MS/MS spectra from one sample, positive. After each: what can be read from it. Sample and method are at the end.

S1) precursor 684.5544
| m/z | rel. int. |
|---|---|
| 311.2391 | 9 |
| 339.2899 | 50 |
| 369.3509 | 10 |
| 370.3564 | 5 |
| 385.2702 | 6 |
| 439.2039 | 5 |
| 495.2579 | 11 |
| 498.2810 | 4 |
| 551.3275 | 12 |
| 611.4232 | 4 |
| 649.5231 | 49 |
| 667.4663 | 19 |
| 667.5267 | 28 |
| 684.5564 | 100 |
Ion C43H74NO5+, likely [M+NH4]+ of C43H70O5; structure open. tR 456 s.

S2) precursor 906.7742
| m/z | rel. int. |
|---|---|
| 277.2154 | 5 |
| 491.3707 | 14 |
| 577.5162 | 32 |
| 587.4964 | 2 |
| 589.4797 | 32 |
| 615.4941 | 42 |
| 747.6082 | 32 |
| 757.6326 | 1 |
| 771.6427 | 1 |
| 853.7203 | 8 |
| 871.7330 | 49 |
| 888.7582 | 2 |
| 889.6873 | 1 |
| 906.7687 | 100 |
Precursor ion composition C55H104NO8+; no structure assigned. tR 527 s.

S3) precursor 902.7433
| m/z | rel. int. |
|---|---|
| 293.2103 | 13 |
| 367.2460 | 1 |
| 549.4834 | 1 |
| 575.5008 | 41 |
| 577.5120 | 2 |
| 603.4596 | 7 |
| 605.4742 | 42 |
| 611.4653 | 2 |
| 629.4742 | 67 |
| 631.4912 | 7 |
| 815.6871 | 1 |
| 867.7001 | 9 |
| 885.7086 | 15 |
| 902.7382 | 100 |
Precursor ion composition C55H100NO8+; no structure assigned. tR 527 s.

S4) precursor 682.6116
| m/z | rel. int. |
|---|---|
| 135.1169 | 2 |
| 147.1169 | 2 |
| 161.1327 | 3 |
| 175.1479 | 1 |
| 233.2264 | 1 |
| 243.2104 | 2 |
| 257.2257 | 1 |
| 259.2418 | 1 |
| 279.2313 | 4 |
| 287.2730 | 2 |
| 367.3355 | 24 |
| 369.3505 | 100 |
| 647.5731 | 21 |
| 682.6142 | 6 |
Composition C45H80NO3+; not identified further. tR 559 s.

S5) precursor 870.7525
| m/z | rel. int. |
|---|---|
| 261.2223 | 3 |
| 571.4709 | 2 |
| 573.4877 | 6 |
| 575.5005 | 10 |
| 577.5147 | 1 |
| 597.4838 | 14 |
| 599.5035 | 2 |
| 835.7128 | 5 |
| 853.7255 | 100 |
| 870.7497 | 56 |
Ion C55H100NO6+, likely [M+NH4]+ of C55H96O6; structure open. tR 544 s.

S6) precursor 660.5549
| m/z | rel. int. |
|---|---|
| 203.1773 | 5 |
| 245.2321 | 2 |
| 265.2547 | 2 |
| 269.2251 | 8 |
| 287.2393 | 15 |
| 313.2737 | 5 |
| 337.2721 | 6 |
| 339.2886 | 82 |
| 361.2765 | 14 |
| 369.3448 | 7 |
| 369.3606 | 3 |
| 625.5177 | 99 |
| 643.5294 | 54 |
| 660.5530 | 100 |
Ion C41H74NO5+, likely [M+NH4]+ of C41H70O5; structure open. tR 461 s.

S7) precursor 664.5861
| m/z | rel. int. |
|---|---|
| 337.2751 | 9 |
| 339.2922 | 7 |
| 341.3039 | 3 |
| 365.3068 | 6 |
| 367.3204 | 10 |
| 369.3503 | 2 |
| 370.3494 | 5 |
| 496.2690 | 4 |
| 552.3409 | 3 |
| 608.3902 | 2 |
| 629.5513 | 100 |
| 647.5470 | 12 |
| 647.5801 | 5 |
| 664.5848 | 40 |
Best ion formula, uncertain: C41H78NO5+. tR 495 s.

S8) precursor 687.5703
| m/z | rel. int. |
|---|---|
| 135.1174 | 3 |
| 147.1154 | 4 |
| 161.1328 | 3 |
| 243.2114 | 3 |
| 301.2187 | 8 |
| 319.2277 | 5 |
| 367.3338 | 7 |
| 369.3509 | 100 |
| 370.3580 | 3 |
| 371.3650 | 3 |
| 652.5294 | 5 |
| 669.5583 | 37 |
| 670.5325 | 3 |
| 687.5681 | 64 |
Ion C47H75O3+, likely [M+H]+ of C47H74O3; structure open. tR 462 s.

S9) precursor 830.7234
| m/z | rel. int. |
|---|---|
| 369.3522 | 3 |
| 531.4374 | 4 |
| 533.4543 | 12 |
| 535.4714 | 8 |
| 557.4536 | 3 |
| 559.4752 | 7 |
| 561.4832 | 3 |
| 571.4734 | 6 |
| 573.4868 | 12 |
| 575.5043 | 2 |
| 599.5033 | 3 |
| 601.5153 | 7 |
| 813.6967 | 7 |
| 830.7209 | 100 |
[M+NH4]+ of TG 49:4, C52H92O6 (rule-based lipid annotation). tR 593 s.

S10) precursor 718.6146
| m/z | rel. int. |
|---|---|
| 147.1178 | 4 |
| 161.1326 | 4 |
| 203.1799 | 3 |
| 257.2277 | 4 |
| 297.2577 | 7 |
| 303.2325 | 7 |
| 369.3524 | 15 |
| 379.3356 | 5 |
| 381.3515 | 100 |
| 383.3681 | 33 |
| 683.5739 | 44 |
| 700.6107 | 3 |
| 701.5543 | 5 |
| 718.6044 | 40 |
Ion C48H80NO3+, likely [M+NH4]+ of C48H76O3; structure open. tR 547 s.

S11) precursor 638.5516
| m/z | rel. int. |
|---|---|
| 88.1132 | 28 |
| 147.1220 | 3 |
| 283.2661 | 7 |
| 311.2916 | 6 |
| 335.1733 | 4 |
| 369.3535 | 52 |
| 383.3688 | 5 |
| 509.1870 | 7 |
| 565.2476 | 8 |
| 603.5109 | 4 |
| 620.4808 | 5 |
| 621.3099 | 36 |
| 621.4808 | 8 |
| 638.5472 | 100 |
Composition C42H72NO3+; not identified further. tR 454 s.

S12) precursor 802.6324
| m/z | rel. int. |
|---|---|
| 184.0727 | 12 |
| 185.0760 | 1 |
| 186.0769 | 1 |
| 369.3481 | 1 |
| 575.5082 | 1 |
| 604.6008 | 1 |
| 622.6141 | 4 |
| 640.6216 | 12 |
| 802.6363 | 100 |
Lipid: PC 37:1 (C45H88NO8P, [M+H]+). tR 460 s.

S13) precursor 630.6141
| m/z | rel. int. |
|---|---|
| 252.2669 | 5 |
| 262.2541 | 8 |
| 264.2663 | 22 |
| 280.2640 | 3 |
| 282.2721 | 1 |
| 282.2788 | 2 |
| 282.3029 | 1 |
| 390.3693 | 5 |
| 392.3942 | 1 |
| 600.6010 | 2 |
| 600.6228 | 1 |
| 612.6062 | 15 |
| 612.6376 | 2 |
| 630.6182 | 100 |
Lipid: Cer 42:2;O2 (C42H81NO3, [M+H-H2O]+). tR 576 s.

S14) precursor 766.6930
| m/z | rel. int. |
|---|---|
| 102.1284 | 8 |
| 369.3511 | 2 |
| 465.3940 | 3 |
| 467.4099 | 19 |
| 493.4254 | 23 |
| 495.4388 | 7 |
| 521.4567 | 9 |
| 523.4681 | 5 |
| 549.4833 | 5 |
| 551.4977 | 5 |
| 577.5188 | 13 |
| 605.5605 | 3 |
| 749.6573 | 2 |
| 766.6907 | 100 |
Composition C47H92NO6+; not identified further. tR 593 s.

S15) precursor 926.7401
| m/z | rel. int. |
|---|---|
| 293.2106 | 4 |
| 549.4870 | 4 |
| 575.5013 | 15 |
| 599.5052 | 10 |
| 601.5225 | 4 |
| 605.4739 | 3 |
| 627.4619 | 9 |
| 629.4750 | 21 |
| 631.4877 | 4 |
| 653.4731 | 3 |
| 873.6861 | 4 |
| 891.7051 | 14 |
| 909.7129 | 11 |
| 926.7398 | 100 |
Composition C55H101NNaO8+; not identified further. Another ion of the same compound would help confirm this. tR 514 s.

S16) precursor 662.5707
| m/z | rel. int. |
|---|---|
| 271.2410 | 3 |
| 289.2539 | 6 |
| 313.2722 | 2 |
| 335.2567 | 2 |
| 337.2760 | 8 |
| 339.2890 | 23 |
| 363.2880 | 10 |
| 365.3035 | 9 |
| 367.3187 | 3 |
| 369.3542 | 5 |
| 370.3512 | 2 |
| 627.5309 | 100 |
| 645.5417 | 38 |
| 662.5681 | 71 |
DG 38:4, C41H72O5, [M+NH4]+; diacylglycerol by its class-specific fragments. Sum composition; the individual chains are not resolved. tR 474 s.

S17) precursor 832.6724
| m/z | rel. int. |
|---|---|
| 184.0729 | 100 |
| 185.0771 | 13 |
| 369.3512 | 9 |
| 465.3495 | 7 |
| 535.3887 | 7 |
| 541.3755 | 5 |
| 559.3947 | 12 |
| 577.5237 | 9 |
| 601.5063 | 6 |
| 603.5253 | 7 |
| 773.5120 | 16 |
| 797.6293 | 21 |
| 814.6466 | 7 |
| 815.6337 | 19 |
PC 39:0, C47H94NO8P, [M+H]+; phosphatidylcholine by its class-specific fragments. tR 452 s.

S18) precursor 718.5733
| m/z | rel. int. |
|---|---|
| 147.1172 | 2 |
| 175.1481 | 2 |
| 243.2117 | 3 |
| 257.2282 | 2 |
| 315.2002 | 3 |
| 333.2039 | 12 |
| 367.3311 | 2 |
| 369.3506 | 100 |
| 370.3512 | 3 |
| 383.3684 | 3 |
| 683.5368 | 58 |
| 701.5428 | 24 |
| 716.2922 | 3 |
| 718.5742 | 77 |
Composition C45H77NNaO4+; not identified further. Another ion of the same compound would help confirm this. tR 524 s.

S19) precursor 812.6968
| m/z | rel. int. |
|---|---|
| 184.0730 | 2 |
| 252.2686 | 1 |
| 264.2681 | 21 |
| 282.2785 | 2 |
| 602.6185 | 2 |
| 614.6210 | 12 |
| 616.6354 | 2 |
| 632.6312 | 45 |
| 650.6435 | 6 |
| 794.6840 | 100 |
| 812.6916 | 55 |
Tentative: HexCer 18:1;O2/24:0 (C48H93NO8, [M+H]+). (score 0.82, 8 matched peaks). tR 506 s.

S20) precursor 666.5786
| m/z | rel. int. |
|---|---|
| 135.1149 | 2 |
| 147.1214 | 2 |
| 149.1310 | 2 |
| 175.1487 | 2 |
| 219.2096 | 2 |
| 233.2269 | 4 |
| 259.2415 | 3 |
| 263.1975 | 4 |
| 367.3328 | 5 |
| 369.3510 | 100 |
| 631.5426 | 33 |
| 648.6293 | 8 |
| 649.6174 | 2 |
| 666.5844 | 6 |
Ion C44H76NO3+, likely [M+NH4]+ of C44H72O3; structure open. Likely class: Steroids and steroid derivatives. tR 531 s.
Ranked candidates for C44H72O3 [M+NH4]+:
- CCCCCc1ccc(CCCCCCCC(=O)OC2CCC3(C)C(=CCC4C3CCC3(C)C(C(C)CCCC(C)C)CCC43)C2)o1 (0.11)
- CCCCCc1cc(C)c(CCCCCCC(=O)OC2CCC3(C)C(=CCC4C3CCC3(C)C(C(C)CCCC(C)C)CCC43)C2)o1 (0.05)
- CCCc1cc(C)c(CCCCCCCCC(=O)OC2CCC3(C)C(=CCC4C3CCC3(C)C(C(C)CCCC(C)C)CCC43)C2)o1 (0.05)
- CCCCCCCc1cc(C)c(CCCCC(=O)OC2CCC3(C)C(=CCC4C3CCC3(C)C(C(C)CCCC(C)C)CCC43)C2)o1 (0.05)
- none of these (0.74)

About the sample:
Method: reversed phase LC-QTOF
Run type: pooled QC
Project: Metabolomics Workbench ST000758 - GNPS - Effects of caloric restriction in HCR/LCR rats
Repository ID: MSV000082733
